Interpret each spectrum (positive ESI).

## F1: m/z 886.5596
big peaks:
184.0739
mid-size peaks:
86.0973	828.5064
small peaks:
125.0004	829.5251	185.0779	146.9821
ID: Unassigned. RT 12.1 min.

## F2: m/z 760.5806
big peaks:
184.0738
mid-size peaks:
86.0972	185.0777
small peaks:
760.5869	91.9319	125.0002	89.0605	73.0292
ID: Level 3: C42H82NO8P | [M+H]+ | PC 34:1 or isomer. Only the total of carbons and double bonds is known. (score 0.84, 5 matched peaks). RT 12.1 min.

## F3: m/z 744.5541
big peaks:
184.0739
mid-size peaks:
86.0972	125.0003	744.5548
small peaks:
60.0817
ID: The ion is C41H79NO8P+. Class: Glycerophospholipids. RT 12.1 min.

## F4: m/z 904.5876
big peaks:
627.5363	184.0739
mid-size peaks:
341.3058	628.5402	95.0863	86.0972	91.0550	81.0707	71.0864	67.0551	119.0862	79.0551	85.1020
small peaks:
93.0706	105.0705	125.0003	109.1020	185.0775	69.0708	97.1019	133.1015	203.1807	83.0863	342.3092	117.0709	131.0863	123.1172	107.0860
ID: Tentative composition C47H87NO13P+. RT 12.1 min.

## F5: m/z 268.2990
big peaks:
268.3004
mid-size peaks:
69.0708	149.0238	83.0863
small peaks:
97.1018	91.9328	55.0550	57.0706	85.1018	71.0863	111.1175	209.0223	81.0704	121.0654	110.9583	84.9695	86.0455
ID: The ion is C18H38N+. RT 12.1 min.

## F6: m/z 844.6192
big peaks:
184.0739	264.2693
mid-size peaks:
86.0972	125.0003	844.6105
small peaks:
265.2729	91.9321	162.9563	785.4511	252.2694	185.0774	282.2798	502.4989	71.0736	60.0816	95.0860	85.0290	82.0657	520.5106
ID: Lipid: PC O-42:8 (C50H86NO7P, [M+H]+). RT 12.2 min.

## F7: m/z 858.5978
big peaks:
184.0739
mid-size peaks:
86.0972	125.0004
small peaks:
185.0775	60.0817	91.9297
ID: Fragments are those of a phosphatidylcholine. Mass fits PC 42:8, C50H84NO8P, as [M+H]+. RT 12.2 min.

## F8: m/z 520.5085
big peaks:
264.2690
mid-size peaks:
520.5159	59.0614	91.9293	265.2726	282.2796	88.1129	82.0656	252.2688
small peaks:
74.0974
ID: ceramide; Cer 18:1;O2/16:0; C34H67NO3; [M+H-H2O]+. RT 12.2 min.

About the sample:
Species: Homo sapiens
Instrument: Q-Exactive
Preparation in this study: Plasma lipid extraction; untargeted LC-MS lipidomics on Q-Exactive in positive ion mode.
Material: plasma
Method: positive mode LC-MS, Q-Exactive
Clinical group: early-stage lung cancer
Dataset: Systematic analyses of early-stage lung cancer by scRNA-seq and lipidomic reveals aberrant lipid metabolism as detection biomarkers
